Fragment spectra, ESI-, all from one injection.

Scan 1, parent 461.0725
461.0726 <6>(C21H17O12- precursor) 286.0439 <11> 285.0405 <100>(C15H9O6-) 257.0456 <6>(C14H9O5-) 229.0506 <12>(C13H9O4-) 113.0247 <14>(C5H5O3-) 85.0296 <8>(C4H5O2-) 71.0139 <7>(C3H3O2-) 59.0138 <5>(C2H3O2-)
[M-H]-, C21H18O12, OC1C(C(=O)O)OC(Oc2c(-c3ccc(O)cc3)oc3cc(O)cc(O)c3c2=O)C(O)C1O, Kaempferol 3-glucuronide [level 2] A positional isomer or stereoisomer could give the same spectrum. CE 27.5.

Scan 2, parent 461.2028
401.1827 <59>(C19H29O9-) 299.1135 <23>(C14H19O7-) 281.1037 <18>(C14H17O6-) 269.1028 <13>(C13H17O6-) 239.1289 <36>(C13H19O4-) 221.1183 <76>(C13H17O3-) 203.1078 <19>(C13H15O2-) 177.0923 <100>(C11H13O2-) 161.0457 <13>(C6H9O5-) 149.0975 <31>(C10H13O-) 144.0585 <11>(C10H8O-•) 123.0454 <11>(C7H7O2-) 121.0660 <15>(C8H9O-) 101.0246 <15>(C4H5O3-) 75.0088 <14>(C2H3O3-) 71.0138 <23>(C3H3O2-) 59.0138 <48>(C2H3O2-) 57.0345 <14>(C3H5O-)
Ion formula C21H33O11-; adduct and structure open. CE 27.5.

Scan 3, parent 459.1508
357.1190 <6>(C16H21O9-) 315.1085 <20>(C14H19O8-) 154.0592 <5> 153.0559 <100>(C8H9O3-) 123.0454 <53>(C7H7O2-) 57.0345 <8>(C3H5O-)
Likely formula C20H28O12 ([M-H]-, ion C20H27O12-). CE 27.5.

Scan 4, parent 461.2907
461.2910 <100>(C27H41O6- precursor) 333.1708 <10>(C19H25O5-) 236.1019 <8> 235.0976 <86>(C13H15O4-) 221.0819 <4>(C12H13O4-) 151.0402 <6>(C8H7O3-)
Likely formula C27H42O6 ([M-H]-, ion C27H41O6-). CE 27.5.
Ranked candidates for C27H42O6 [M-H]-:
CCC(C)C(=O)C1=C(O)C(CC2C(C(C)(C)O)CCC2(C)O)=C(O)C(C)(CC=C(C)C)C1=O (in silico), p=0.12
CC(C)=CCC1(C)C(=O)C(C(=O)CC(C)C)=C(O)C(CC2C(C(C)(C)O)CCC2(C)O)=C1O (in silico), p=0.03
CCC(C)C(=O)C1=C(O)C(C)=C2OC(C(C)(O)CCCC(C)(C)O)CC2(CC=C(C)C)C1=O (in silico), p=0.03
other, p=0.82

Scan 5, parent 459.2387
371.1862 <35>(C22H27O5-) 331.1552 <13>(C19H23O5-) 327.1966 <8>(C21H27O3-) 266.0788 <9> 253.1080 <47>(C13H17O5-) 233.0819 <12>(C13H13O4-) 223.1341 <19>(C13H19O3-) 209.1185 <21>(C12H17O3-) 205.1234 <100>(C13H17O2-) 177.0195 <9>(C9H5O4-) 165.1285 <10>(C11H17O-) 153.0923 <27>(C9H13O2-) 135.0818 <56>(C9H11O-) 111.0453 <22>(C6H7O2-) 87.0452 <76>(C4H7O2-) 85.0296 <16>(C4H5O2-) 83.0503 <13>(C5H7O-) 57.0345 <15>(C3H5O-)
Ion formula C26H35O7-; adduct and structure open. CE 27.5.

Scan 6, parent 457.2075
457.2077 <100>(C22H33O10- precursor) 279.1600 <9>(C16H23O4-) 277.1443 <4>(C16H21O4-) 194.0930 <2> 193.0870 <22>(C11H13O3-) 175.0765 <2>(C11H11O2-) 155.0715 <10>(C8H11O3-) 137.0245 <5>(C7H5O3-) 127.0766 <4>(C7H11O2-) 125.0609 <2>(C7H9O2-) 125.0248 <2>(C6H5O3-) 119.0353 <2>(C4H7O4-) 111.0455 <2>(C6H7O2-) 101.0246 <5>(C4H5O3-) 89.0245 <6>(C3H5O3-) 85.0296 <2>(C4H5O2-) 71.0139 <8>(C3H3O2-) 59.0138 <15>(C2H3O2-)
Likely formula C22H34O10 ([M-H]-, ion C22H33O10-). CE 27.5.

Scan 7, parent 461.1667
461.1670 <35>(C20H29O12- precursor) 443.1559 <14>(C20H27O11-) 299.1136 <51>(C14H19O7-) 282.1068 <11> 281.1030 <100>(C14H17O6-) 263.0927 <15>(C14H15O5-) 255.1237 <48>(C13H19O5-) 237.1132 <14>(C13H17O4-) 219.1023 <7>(C13H15O3-) 205.0869 <11>(C12H13O3-) 177.0923 <9>(C11H13O2-) 123.0453 <7>(C7H7O2-) 103.0039 <9>(C3H3O4-) 83.0504 <14>(C5H7O-) 75.0088 <55>(C2H3O3-) 72.9931 <27>(C2HO3-) 71.0140 <9>(C3H3O2-) 59.0138 <49>(C2H3O2-)
Likely formula C20H30O12 ([M-H]-, ion C20H29O12-). CE 27.5.

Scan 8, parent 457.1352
414.1492 <9> 413.1456 <63>(C19H25O10-) 209.0821 <10>(C11H13O4-) 191.0716 <24>(C11H11O3-) 166.0956 <6> 165.0923 <100>(C10H13O2-) 147.0818 <4>(C10H11O-) 123.0818 <8>(C8H11O-) 121.1025 <5>(C9H13-) 91.0190 <5> 59.0138 <5>(C2H3O2-)
C20H25O12- fits the precursor and fragments; [M-H]- of C20H26O12. Structure not assigned. CE 27.5.

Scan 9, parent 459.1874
459.1873 <100>(C21H31O11- precursor) 279.1239 <17>(C15H19O5-) 212.0690 <4> 210.0858 <4> 209.0821 <58>(C11H13O4-) 208.0742 <7>(C11H12O4-•) 179.0716 <3>(C10H11O3-) 165.0562 <3>(C9H9O3-) 153.0560 <12>(C8H9O3-) 139.0405 <6>(C7H7O3-) 123.0455 <7>(C7H7O2-) 111.0454 <16>(C6H7O2-) 101.0246 <4>(C4H5O3-) 89.0247 <3>(C3H5O3-) 71.0139 <6>(C3H3O2-) 59.0138 <7>(C2H3O2-)
Likely formula C21H32O11 ([M-H]-, ion C21H31O11-). CE 27.5.

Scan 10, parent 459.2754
459.2764 <100>(C27H39O6- precursor) 375.1808 <7>(C21H27O6-) 333.1355 <5>(C18H21O6-) 331.1552 <9>(C19H23O5-) 277.1083 <15>(C15H17O5-) 247.0976 <6>(C14H15O4-) 235.0972 <5>(C13H15O4-) 234.0898 <4>(C13H14O4-•) 233.0820 <5>(C13H13O4-) 219.0663 <6>(C12H11O4-) 205.1236 <4>(C13H17O2-) 202.9287 <7> 125.0610 <17>(C7H9O2-) 111.0454 <3>(C6H7O2-) 103.9205 <5> 87.0451 <3>(C4H7O2-) 79.0190 <4>(C5H3O-) 59.0138 <4>(C2H3O2-)
Likely formula C27H40O6 ([M-H]-, ion C27H39O6-). CE 27.5.
Ranked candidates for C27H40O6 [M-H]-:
Hyperielliptone hb, CCC(C)C(=O)C1=C(O)C2(CC3C(CCC3(C)O)C(C)(O)C2)C(=O)C(C)(CC=C(C)C)C1=O, p=0.22
CCC(C)C(=O)C1=C(O)C(C)(CC=C(C)C)C(=O)C(CC(C)=O)(CC2CCCC2(C)O)C1=O, p=0.04
other, p=0.74

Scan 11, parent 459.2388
459.2368 <100>(C26H35O7- precursor) 390.1680 <9>(C21H26O7-•) 373.1616 <3> 372.1575 <18>(C21H24O6-•) 316.1274 <4> 315.1237 <29>(C18H19O5-) 302.1153 <3>(C17H18O5-•) 301.1085 <4>(C17H17O5-) 277.1072 <6> 263.0921 <3>(C14H15O5-) 262.0842 <4>(C14H14O5-•) 235.0975 <7>(C13H15O4-) 234.0896 <4>(C13H14O4-•) 221.0818 <7>(C12H13O4-) 219.0663 <4>(C12H11O4-) 208.0741 <18>(C11H12O4-•) 207.0662 <6>(C11H11O4-) 111.0453 <4>(C6H7O2-)
Likely formula C26H36O7 ([M-H]-, ion C26H35O7-). CE 27.5.

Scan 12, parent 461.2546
461.2522 <27>(C26H37O7- precursor) 417.2647 <26>(C25H37O5-) 337.1661 <10>(C18H25O6-) 293.1760 <27>(C17H25O4-) 253.1082 <12>(C13H17O5-) 235.0976 <42>(C13H15O4-) 209.1548 <46>(C13H21O2-) 209.1197 <11> 207.1391 <14>(C13H19O2-) 207.1029 <16>(C12H15O3-) 195.1027 <8>(C11H15O3-) 137.0611 <7>(C8H9O2-) 123.0819 <8>(C8H11O-) 111.0454 <42>(C6H7O2-) 87.0453 <30>(C4H7O2-) 85.0660 <100>(C5H9O-) 71.0503 <13>(C4H7O-) 57.0345 <19>(C3H5O-)
Likely formula C26H38O7 ([M-H]-, ion C26H37O7-). CE 27.5.

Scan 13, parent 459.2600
293.0877 <6>(C11H17O9-) 233.0668 <4>(C9H13O7-) 165.0923 <11>(C10H13O2-) 125.0247 <5>(C6H5O3-) 89.0246 <12>(C3H5O3-) 71.0139 <12>(C3H3O2-) 61.9883 <7> 59.0138 <100>(C2H3O2-)
Ion formula C23H39O9-; adduct and structure open. CE 27.5.

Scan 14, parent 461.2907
461.2909 <100>(C27H41O6- precursor) 392.2201 <8>(C22H32O6-•) 249.1130 <12>(C14H17O4-) 236.1017 <6> 235.0975 <73>(C13H15O4-) 223.0975 <13>(C12H15O4-) 222.0900 <10>(C12H14O4-•) 221.0822 <4>(C12H13O4-) 166.0275 <3> 151.0402 <5>(C8H7O3-)
Likely formula C27H42O6 ([M-H]-, ion C27H41O6-). CE 27.5.
Ranked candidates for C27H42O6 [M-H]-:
CCC(C)C(=O)C1=C(O)C(CC2C(C(C)(C)O)CCC2(C)O)=C(O)C(C)(CC=C(C)C)C1=O (in silico), p=0.12
CC(C)=CCC1(C)C(=O)C(C(=O)CC(C)C)=C(O)C(CC2C(C(C)(C)O)CCC2(C)O)=C1O (in silico), p=0.03
CCC(C)C(=O)C1=C(O)C(C)=C2OC(C(C)(O)CCCC(C)(C)O)CC2(CC=C(C)C)C1=O (in silico), p=0.03
other, p=0.82

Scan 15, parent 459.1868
293.0879 <26>(C11H17O9-) 233.0664 <16>(C9H13O7-) 191.0562 <14>(C7H11O6-) 165.0922 <69>(C10H13O2-) 149.0457 <40>(C5H9O5-) 131.0352 <21>(C5H7O4-) 125.0246 <34>(C6H5O3-) 121.1025 <46>(C9H13-) 113.0247 <10>(C5H5O3-) 101.0246 <35>(C4H5O3-) 99.0089 <18>(C4H3O3-) 97.0296 <9>(C5H5O2-) 89.0245 <100>(C3H5O3-) 85.0296 <7>(C4H5O2-) 73.0295 <14>(C3H5O2-) 71.0139 <71>(C3H3O2-) 69.0346 <5>(C4H5O-) 59.0138 <85>(C2H3O2-)
Ion formula C21H31O11-; adduct and structure open. CE 27.5.

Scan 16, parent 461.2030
293.0879 <11> 239.1289 <4> 168.1113 <6> 167.1080 <100>(C10H15O2-) 149.0458 <12> 131.0353 <10>(C5H7O4-) 125.0247 <17>(C6H5O3-) 113.0247 <6>(C5H5O3-) 101.0246 <9>(C4H5O3-) 89.0246 <40>(C3H5O3-) 85.0296 <5>(C4H5O2-) 71.0139 <35>(C3H3O2-) 61.9883 <9> 59.0138 <27>(C2H3O2-)
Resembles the [M-H]- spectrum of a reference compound (CC(CCc1ccc(O)cc1)OC1OC(COC2OCC(O)(CO)C2O)C(O)C(O)C1O, m/z 459.1872); the precursor differs by +H2. Ion C21H33O11-, neutral C21H34O11. The formula is firmer than the structure. CE 27.5.

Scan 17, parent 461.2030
293.0878 <33>(C11H17O9-) 233.0667 <19>(C9H13O7-) 191.0563 <14>(C7H11O6-) 167.1079 <18>(C10H15O2-) 149.0457 <38>(C5H9O5-) 131.0352 <15>(C5H7O4-) 125.0246 <36>(C6H5O3-) 115.0403 <5>(C5H7O3-) 113.0247 <8>(C5H5O3-) 101.0246 <32>(C4H5O3-) 99.0089 <23>(C4H3O3-) 97.0296 <10>(C5H5O2-) 89.0245 <100>(C3H5O3-) 85.0296 <7>(C4H5O2-) 73.0295 <14>(C3H5O2-) 71.0139 <69>(C3H3O2-) 61.9883 <18> 59.0138 <75>(C2H3O2-)
Ion formula C21H33O11-; adduct and structure open. CE 27.5.

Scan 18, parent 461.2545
461.2543 <85>(C26H37O7- precursor) 429.2270 <7>(C25H33O6-) 375.1813 <21>(C21H27O6-) 293.1405 <5>(C16H21O5-) 291.1601 <12>(C17H23O4-) 290.1525 <7> 289.1453 <14>(C17H21O4-) 251.1292 <9>(C14H19O4-) 233.1181 <12>(C14H17O3-) 222.0896 <12>(C12H14O4-•) 221.0819 <27>(C12H13O4-) 179.0717 <5>(C10H11O3-) 123.0819 <8>(C8H11O-) 113.0611 <71>(C6H9O2-) 111.0454 <100>(C6H7O2-) 68.9982 <12>(C3HO2-)
Likely formula C26H38O7 ([M-H]-, ion C26H37O7-). CE 27.5.

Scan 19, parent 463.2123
431.2337 <4> 395.1458 <9> 394.1423 <66>(C23H22O6-•) 377.1391 <8>(C23H21O5-) 352.0907 <10> 351.0873 <100>(C20H15O6-) 339.0874 <33>(C19H15O6-) 307.0247 <17> 296.0313 <4> 295.0247 <10> 235.0982 <4>(C13H15O4-) 221.0819 <4>(C12H13O4-)
Likely formula C28H32O6 ([M-H]-, ion C28H31O6-). Likely class: Benzopyrans. CE 27.5.

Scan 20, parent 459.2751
459.2753 <100>(C27H39O6- precursor) 415.2856 <2>(C26H39O4-) 357.2437 <4>(C23H33O3-) 279.1604 <2>(C16H23O4-) 249.1132 <10>(C14H17O4-) 235.0977 <3>(C13H15O4-) 209.0821 <3>(C11H13O4-) 205.1601 <2>(C14H21O-) 203.1441 <1>(C14H19O-) 193.0508 <3>(C10H9O4-) 163.1132 <2>(C11H15O-) 151.0402 <2>(C8H7O3-) 125.0975 <12>(C8H13O-) 125.0611 <11>(C7H9O2-) 123.0819 <2>(C8H11O-) 101.0610 <1>(C5H9O2-) 99.0817 <6>(C6H11O-) 57.0345 <4>(C3H5O-)
Likely formula C27H40O6 ([M-H]-, ion C27H39O6-). CE 27.5.
Ranked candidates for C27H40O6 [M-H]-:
Hyperielliptone HA, C=C(C)C1CCC(C)(O)C1CC1=C2OC(C(C)(C)O)CC2(C)C(O)=C(C(=O)C(C)CC)C1=O, p=0.28
Hyperielliptone hb, CCC(C)C(=O)C1=C(O)C2(CC3C(CCC3(C)O)C(C)(O)C2)C(=O)C(C)(CC=C(C)C)C1=O, p=0.12
CCC(C)C(=O)C1=C(O)C(C)(CC=C(C)C)C(=O)C(CC(C)=O)(CC2CCCC2(C)O)C1=O, p=0.03
other, p=0.57

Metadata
Organism listed for the study: Hypericum longistylum
Mass spectrometer: Q Exactive
Project: Reference metabolome of Hypericum longistylum, several tissues, redundant spectra removed
